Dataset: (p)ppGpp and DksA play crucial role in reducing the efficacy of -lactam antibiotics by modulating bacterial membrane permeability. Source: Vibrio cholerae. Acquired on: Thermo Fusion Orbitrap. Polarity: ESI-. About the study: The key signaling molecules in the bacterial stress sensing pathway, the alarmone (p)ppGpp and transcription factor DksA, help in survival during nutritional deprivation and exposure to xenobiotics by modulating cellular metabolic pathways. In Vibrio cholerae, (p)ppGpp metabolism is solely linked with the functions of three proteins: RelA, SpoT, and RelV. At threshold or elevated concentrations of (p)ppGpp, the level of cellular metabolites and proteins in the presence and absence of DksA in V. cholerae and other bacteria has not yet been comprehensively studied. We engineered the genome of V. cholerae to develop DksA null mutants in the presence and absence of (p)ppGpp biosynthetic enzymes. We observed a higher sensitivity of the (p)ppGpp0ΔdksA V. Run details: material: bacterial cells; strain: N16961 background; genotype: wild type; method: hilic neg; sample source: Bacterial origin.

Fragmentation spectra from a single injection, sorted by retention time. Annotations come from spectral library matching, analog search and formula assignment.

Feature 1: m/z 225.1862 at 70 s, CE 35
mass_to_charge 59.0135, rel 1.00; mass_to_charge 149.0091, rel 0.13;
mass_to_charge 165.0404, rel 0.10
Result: Composition C14H25O2-; not identified further. Confidence 0.95.
Annotated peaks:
- 59.0135 C2H3O2- (loss of C12H22)

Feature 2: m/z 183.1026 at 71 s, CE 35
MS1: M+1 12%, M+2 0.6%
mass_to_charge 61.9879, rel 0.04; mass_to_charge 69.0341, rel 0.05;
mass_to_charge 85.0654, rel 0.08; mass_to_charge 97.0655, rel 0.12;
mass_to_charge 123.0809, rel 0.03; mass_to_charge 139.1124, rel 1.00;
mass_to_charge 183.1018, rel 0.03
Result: Ion C10H15O3-, likely [M-H]- of C10H16O3; structure open. Confidence 0.97.
Annotated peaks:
- 69.0341 C4H5O- (loss of C6H10O2)
- 85.0654 C5H9O- (loss of C5H6O2)
- 97.0655 C6H9O- (loss of C4H6O2)
- 139.1124 C9H15O- (loss of CO2)
- 183.1018 C10H15O3- (precursor)

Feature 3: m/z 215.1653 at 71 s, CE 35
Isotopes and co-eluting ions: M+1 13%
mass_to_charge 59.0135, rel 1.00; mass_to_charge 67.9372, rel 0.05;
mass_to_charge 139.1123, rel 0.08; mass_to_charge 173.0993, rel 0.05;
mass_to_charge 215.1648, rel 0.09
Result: Ion C12H23O3-, likely [M-H]- of C12H24O3; structure open. Confidence 0.98.
Annotated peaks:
- 59.0135 C2H3O2- (loss of C10H20O)
- 139.1123 C9H15O- (loss of C3H8O2)
- 215.1648 C12H23O3- (precursor)
Ranked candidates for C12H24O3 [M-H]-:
- 0.32 3-hydroxylauric acid, CCCCCCCCCC(O)CC(=O)O
- 0.68 none of these

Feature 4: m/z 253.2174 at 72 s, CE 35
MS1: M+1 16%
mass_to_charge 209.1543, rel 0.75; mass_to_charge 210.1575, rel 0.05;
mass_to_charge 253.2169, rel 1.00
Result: Composition C16H29O2-; not identified further. May be an in-source fragment. Confidence 1.00.
Annotated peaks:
- 209.1543 C13H21O2- (loss of C3H8)
- 253.2169 C16H29O2- (precursor)

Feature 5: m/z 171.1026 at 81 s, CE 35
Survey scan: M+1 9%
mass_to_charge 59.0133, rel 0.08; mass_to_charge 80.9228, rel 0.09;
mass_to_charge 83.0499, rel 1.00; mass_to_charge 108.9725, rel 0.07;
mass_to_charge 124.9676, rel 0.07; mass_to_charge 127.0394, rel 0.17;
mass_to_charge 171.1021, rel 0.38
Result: Composition C9H15O3-; not identified further. Confidence 0.94.
Annotated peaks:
- 59.0133 C2H3O2- (loss of C7H12O)
- 83.0499 C5H7O- (loss of C4H8O2)
- 127.0394 C6H7O3- (loss of C3H8)
- 171.1021 C9H15O3- (precursor)

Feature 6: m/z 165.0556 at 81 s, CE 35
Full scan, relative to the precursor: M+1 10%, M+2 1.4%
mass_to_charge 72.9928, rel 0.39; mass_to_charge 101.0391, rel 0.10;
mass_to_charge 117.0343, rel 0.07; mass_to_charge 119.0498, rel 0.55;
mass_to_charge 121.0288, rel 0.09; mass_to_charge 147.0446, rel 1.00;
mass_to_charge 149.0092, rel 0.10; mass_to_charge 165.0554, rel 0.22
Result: Level 2: 3-phenyllactic acid | C9H10O3 | [M-H]- | O=C(O)C(O)Cc1ccccc1 Stereochemistry is not determined. Class: Phenylpropanoids and polyketides / Phenylpropanoic acids.
Annotated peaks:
- 72.9928 C2HO3- (loss of C7H8)
- 101.0391 C8H5- (loss of CH2O2 + H2O)
- 117.0343 C8H5O- (loss of CH4O2)
- 119.0498 C8H7O- (loss of CH2O2)
- 147.0446 C9H7O2- (loss of H2O)
- 165.0554 C9H9O3- (precursor)

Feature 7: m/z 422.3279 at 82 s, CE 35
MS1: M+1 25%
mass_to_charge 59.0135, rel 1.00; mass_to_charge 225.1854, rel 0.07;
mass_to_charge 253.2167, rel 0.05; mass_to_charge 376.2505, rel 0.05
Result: Level 4: C25H45NO4 | [M-H]-.
Annotated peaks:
- 59.0135 C2H3O2-
- 225.1854 C14H25O2- (loss of C11H19NO2)
- 253.2167 C16H29O2- (loss of C9H15NO2)

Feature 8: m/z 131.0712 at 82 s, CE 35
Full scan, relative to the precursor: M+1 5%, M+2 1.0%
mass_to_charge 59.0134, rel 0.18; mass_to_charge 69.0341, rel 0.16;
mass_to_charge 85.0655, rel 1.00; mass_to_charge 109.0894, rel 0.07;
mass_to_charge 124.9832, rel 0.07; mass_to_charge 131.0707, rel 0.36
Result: Composition C6H11O3-; not identified further. Confidence 1.00.
Annotated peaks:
- 59.0134 C2H3O2- (loss of C4H8O)
- 69.0341 C4H5O- (loss of C2H6O2)
- 85.0655 C5H9O- (loss of CH2O2)
- 131.0707 C6H11O3- (precursor)

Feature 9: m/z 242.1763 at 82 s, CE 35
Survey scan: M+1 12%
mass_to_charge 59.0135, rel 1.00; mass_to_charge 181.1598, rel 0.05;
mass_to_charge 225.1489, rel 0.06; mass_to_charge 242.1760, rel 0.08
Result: Ion C13H24NO3-, likely [M-H]- of C13H25NO3; structure open. Confidence 0.81.
Annotated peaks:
- 59.0135 C2H3O2- (loss of C11H21NO)
- 181.1598 C12H21O- (loss of CH3NO2)
- 225.1489 C13H21O3- (loss of NH3)
- 242.1760 C13H24NO3- (precursor)

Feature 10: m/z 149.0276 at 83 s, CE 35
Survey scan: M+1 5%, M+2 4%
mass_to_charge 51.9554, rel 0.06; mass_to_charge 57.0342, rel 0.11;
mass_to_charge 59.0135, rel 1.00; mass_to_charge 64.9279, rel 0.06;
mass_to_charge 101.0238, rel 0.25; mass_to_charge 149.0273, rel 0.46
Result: Ion C5H9O3S-, likely [M-H]- of C5H10O3S; structure open. Confidence 0.85.
Annotated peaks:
- 57.0342 C3H5O- (loss of C2H4O2S)
- 59.0135 C2H3O2- (loss of C3H6OS)
- 101.0238 C4H5O3- (loss of CH4S)
- 149.0273 C5H9O3S- (precursor)

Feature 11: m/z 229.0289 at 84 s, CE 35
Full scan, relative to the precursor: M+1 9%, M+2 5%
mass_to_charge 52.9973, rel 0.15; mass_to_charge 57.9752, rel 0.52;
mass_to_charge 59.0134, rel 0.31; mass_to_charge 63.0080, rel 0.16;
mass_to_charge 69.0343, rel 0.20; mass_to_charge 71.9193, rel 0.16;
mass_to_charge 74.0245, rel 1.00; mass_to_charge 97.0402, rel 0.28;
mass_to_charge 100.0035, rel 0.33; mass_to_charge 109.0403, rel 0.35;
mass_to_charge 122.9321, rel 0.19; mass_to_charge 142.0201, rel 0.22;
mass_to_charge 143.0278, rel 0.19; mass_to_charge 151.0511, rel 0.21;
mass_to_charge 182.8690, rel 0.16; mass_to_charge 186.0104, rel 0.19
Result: Ion C8H9N2O4S-, likely [M-H]- of C8H10N2O4S; structure open. Likely class: Carboxylic acids and derivatives. Confidence 0.94.
Annotated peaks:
- 57.9752 CNS- (loss of C7H9NO4)
- 59.0134 C2H3O2- (loss of C6H6N2O2S)
- 63.0080 CH3O3- (loss of C7H6N2OS)
- 69.0343 C4H5O- (loss of C4H4N2O3S)
- 74.0245 C2H4NO2- (loss of C6H5NO2S)
- 97.0402 C4H5N2O- (loss of C4H4O3S)
- 100.0035 C3H2NO3- (loss of C5H7NOS)
- 109.0403 C5H5N2O- (loss of C3H4O3S)
- 142.0201 C5H6N2OS-•
- 143.0278 C5H7N2OS- (loss of C3H2O3)
- 151.0511 C7H7N2O2- (loss of CH2O2S)
- 186.0104 C6H6N2O3S-•

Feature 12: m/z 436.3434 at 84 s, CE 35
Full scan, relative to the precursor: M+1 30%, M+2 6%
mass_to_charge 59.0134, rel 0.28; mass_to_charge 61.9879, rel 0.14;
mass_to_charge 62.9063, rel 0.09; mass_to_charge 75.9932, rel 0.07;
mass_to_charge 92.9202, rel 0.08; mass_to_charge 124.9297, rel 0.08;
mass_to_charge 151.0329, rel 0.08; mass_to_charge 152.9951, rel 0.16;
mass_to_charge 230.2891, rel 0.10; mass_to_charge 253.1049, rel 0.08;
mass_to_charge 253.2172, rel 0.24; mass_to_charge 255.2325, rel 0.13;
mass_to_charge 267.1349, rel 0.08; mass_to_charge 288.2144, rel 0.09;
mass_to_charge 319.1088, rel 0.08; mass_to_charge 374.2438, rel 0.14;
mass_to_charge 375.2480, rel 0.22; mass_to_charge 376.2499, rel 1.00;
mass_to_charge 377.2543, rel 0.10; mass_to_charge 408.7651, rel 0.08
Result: Unassigned.
